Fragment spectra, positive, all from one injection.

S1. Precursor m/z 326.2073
Large [50-100%]: 74.0970 [C4H12N+] / 100.0398 [C4H6NO2+] / 182.1176 [C10H16NO2+] / 309.1808 [C16H25N2O4+ loss of NH3]. Medium [15-50%]: 83.0861 [C6H11+] / 199.1442 [C10H19N2O2+] / 220.0929 / 262.1084 / 280.1188 / 280.1544 [C15H22NO4+ loss of CH6N2] / 281.1864 [C15H25N2O3+ loss of CH3NO] / 308.1128 / 326.2063 [C16H28N3O4+ (precursor)]. Small [0-15%]: 55.0550 [C4H7+] / 57.0705 [C4H9+] / 69.0340 [C4H5O+] / 81.0705 [C6H9+] / 100.0759 [C5H10NO+] / 110.0602 [C6H8NO+] / 111.0445 [C6H7O2+] / 124.0758 [C7H10NO+] / 128.0706 [C6H10NO2+] / 145.1006 [C11H13+] / 176.1066 [C11H14NO+] / 202.0853 / 206.0810 / 217.0856 / 234.0772 / 234.1123 [C13H16NO3+ loss of C3H12N2O] / 236.1280 [C13H18NO3+ loss of C3H10N2O] / 248.0929 / 266.1031 / 276.0865 / 290.1034 / 308.1492 / 309.1389.
Annotation: Composition C16H28N3O4+; not identified further. Retention time: 3.4 min.

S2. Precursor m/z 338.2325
Large [50-100%]: 74.0970 [C4H12N+]. Small [0-15%]: 57.0706 [C4H9+] / 95.0494 / 105.0701 / 107.0857 / 119.0858 / 124.0754 / 138.0912 / 145.1010 / 147.0808 / 147.1169 / 159.1174 / 161.0959 / 173.0945 / 187.1122 / 188.1075 / 189.0901 / 201.0909 / 214.0872 / 217.0852 / 218.0816 / 219.0679 / 232.1004 / 232.1329 / 246.1154 / 260.0922 / 274.1096 / 274.1442 / 278.1034 / 292.1193 / 292.1555 / 302.1391 / 306.0980 / 320.1120 / 320.1493 / 338.2344 [C19H32NO4+ (precursor)].
Annotation: Composition C19H32NO4+; not identified further. Retention time: 3.7 min.

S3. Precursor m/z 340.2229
Large [50-100%]: 114.0552 [C5H8NO2+] / 196.1332 [C11H18NO2+]. Medium [15-50%]: 74.0971 [C4H12N+] / 213.1596 [C11H21N2O2+] / 295.2018 [C16H27N2O3+ loss of CH3NO] / 323.1966 [C17H27N2O4+ loss of NH3]. Small [0-15%]: 55.0550 / 57.0707 / 83.0861 [C6H11+] / 86.0605 [C4H8NO+] / 95.0858 / 96.0811 / 98.0602 [C5H8NO+] / 100.0759 [C5H10NO+] / 109.0650 / 111.0442 [C6H7O2+] / 114.0913 / 126.0552 [C6H8NO2+] / 128.0708 [C6H10NO2+] / 138.0912 [C8H12NO+] / 173.0957 / 182.1175 [C10H16NO2+] / 189.0912 / 202.0864 / 236.2015 / 254.2113 / 262.1097 / 276.1255 / 280.1192 / 290.1013 / 294.1349 / 304.1181 / 304.1549 / 322.1307 / 322.2375 / 323.2397.
Annotation: Ion formula probably C17H30N3O4+. Retention time: 4.0 min.

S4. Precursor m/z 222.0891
Large [50-100%]: 100.0397 [C4H6NO2+] / 204.0787 [C9H15ClNO2+ loss of H2O]. Medium [15-50%]: 69.0705 [C5H9+]. Small [0-15%]: 72.0451 [C3H6NO+] / 82.0293 / 101.0236 [C4H5O3+] / 105.0467 / 112.0396 [C5H6NO2+] / 122.0735 [C5H13ClN+] / 150.0921 / 162.0551 / 162.0903 / 176.0824 / 176.1079 / 190.0487 / 190.0853 / 204.0992 / 204.1176.
Annotation: Likely formula C9H16ClNO3 ([M+H]+, ion C9H17ClNO3+). Class: Fatty Acyls. Retention time: 4.1 min.
Ranked candidates for C9H16ClNO3 [M+H]+: O=C(O)CCC(=O)NCCCCCCl (in silico) (0.21); not listed (0.79)

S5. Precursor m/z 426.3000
Large [50-100%]: 74.0970 [C4H12N+] / 426.3008 [C27H40NO3+ (precursor)]. Small [0-15%]: 57.0706 [C4H9+] / 93.0703 / 95.0856 / 109.0645 / 123.0805 / 145.1012 / 159.0803 / 165.0527 / 174.1276 / 175.1356 / 192.1374 / 213.1261 / 288.1956 [C18H26NO2+] / 344.1552 / 345.1298 / 345.1724 / 394.2699 / 399.2072 / 408.2892.
Annotation: Composition C27H40NO3+; not identified further. Retention time: 5.3 min.

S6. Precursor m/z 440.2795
Large [50-100%]: 74.0970 [C4H12N+] / 440.2795 [C27H38NO4+ (precursor)]. Small [0-15%]: 55.0184 / 57.0706 [C4H9+] / 59.0497 / 62.0184 / 83.0492 / 119.0855 / 122.0966 / 131.0856 / 146.0959 / 159.0810 / 174.1273 / 175.1357 / 192.1381 / 213.0890 / 288.1958 [C18H26NO2+] / 313.1415 / 422.2693 [C27H36NO3+ loss of H2O].
Annotation: Composition C27H38NO4+; not identified further. Retention time: 5.4 min.

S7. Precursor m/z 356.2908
Large [50-100%]: 74.0971 [C4H12N+] / 142.1228 [C8H16NO+] / 170.1540 [C10H20NO+] / 198.1490 [C11H20NO2+]. Medium [15-50%]: 88.1128 [C5H14N+] / 100.1127 [C6H14N+] / 159.1496 [C8H19N2O+] / 210.1489 [C12H20NO2+] / 269.1858 [C14H25N2O3+ loss of C5H13N]. Small [0-15%]: 55.0549 / 57.0704 [C4H9+] / 60.0114 / 60.0450 [C2H6NO+] / 71.0492 / 71.0859 [C5H11+] / 72.0452 [C3H6NO+] / 83.0858 [C6H11+] / 85.0293 / 97.0650 [C6H9O+] / 107.0854 [C8H11+] / 136.0733 / 139.8952 / 149.0960 / 182.1529 / 192.1444 / 197.1657 [C11H21N2O+] / 226.1909 / 228.1594 [C12H22NO3+] / 268.2011 / 293.1362 / 338.2820 [C19H36N3O2+ loss of H2O] / 356.2896 [C19H38N3O3+ (precursor)].
Annotation: Likely formula C19H37N3O3 ([M+H]+, ion C19H38N3O3+). Retention time: 5.5 min.

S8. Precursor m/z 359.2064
Large [50-100%]: 121.0651 [C8H9O+]. Medium [15-50%]: 89.0602 [C4H9O2+] / 93.0703 [C7H9+] / 165.0910 [C10H13O2+] / 218.2258. Small [0-15%]: 74.0971 / 91.0550 [C7H7+] / 95.0496 [C6H7O+] / 107.0859 [C8H11+] / 119.0858 [C9H11+] / 133.0860 [C6H13O3+] / 133.1013 [C10H13+] / 147.0800 [C10H11O+] / 149.0965 [C10H13O+] / 157.1013 [C12H13+] / 159.0804 [C11H11O+] / 169.1017 [C13H13+] / 183.1167 [C14H15+] / 185.0960 [C13H13O+] / 195.1170 [C15H15+] / 197.1329 [C15H17+] / 211.1126 [C15H15O+] / 225.1278 [C16H17O+] / 225.1642 [C17H21+] / 239.1056 / 239.1432 [C17H19O+] / 253.1237 / 267.1376 / 271.1337 [C17H19O3+ loss of CH12O4] / 281.1536 / 295.1324 / 295.1696 / 299.1272 / 313.1423 / 313.1786 / 341.1381.
Annotation: Likely formula C18H30O7 ([M+H]+, ion C18H31O7+). Retention time: 5.9 min.
Ranked candidates for C18H30O7 [M+H]+: OCCOCCOCCOCCOCCOCCOc1ccccc1 (0.44); not listed (0.56)

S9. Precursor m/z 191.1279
Large [50-100%]: 59.0498 [C3H7O+] / 117.0549 [C5H9O3+ loss of C4H10O]. Medium [15-50%]: 57.0706 [C4H9+] / 103.0393 [C4H7O3+ loss of C5H12O] / 167.9770. Small [0-15%]: 55.0550 / 75.0448 [C3H7O2+] / 80.9455 / 83.0858 / 91.0546 / 93.0703 / 105.0699 [C8H9+ loss of CH10O4] / 107.0856 / 116.9667 / 119.0856 [C9H11+ loss of H8O4] / 121.0648 [C8H9O+ loss of CH10O3] / 121.1013 / 131.0854 / 135.0655 / 135.0802 / 135.1170 / 139.9823 / 144.9610 / 145.0645 / 145.1012 / 147.1168 / 149.0590 / 149.0961 / 149.9407 / 163.0749 / 163.1114 / 168.9399 / 173.0586 / 173.0956 / 173.1321 / 191.1247.
Annotation: Likely formula C9H18O4 ([M+H]+, ion C9H19O4+). Retention time: 6.0 min.

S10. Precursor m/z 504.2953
Large [50-100%]: 74.0970 [C4H12N+]. Small [0-15%]: 57.0704 [C4H9+] / 69.9352 / 108.0555 / 116.8587 / 205.1251 / 225.2044 / 303.3395.
Annotation: Composition C28H42NO7+; not identified further. This ion alone may not settle the call. Retention time: 7.7 min.

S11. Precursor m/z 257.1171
Large [50-100%]: 111.0443 [C6H7O2+] / 147.0806 [C10H11O+]. Medium [15-50%]: 257.1173 [C16H17O3+ (precursor)]. Small [0-15%]: 80.9482 / 105.0703 [C8H9+] / 119.0856 [C9H11+] / 143.0860 [C11H11+] / 157.1010 [C12H13+] / 159.0802 [C11H11O+ loss of C5H6O2] / 159.1178 / 169.1011 [C13H13+ loss of C3H4O3] / 183.0801 [C13H11O+ loss of C3H6O2] / 183.1171 [C14H15+ loss of C2H2O3] / 196.0887 / 197.0962 [C14H13O+ loss of C2H4O2] / 197.1323 / 211.1115 [C15H15O+ loss of CH2O2] / 211.1481 / 239.1065 [C16H15O2+ loss of H2O] / 239.1428.
Annotation: Composition C16H17O3+; not identified further. Retention time: 7.9 min.

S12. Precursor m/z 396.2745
Large [50-100%]: 74.0970 [C4H12N+]. Small [0-15%]: 57.0705 [C4H9+] / 239.8739 / 303.3257 / 346.7623.
Annotation: Composition C22H38NO5+; not identified further. Retention time: 7.9 min.

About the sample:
Source given for the study: environmental samples
Acquired on: Q Exactive
Sample: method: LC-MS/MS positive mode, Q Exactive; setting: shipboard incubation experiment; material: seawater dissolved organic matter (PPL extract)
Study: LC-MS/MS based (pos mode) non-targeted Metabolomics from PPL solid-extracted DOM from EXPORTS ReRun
Tags: dom, EXPORTS, Marine Metabolomics
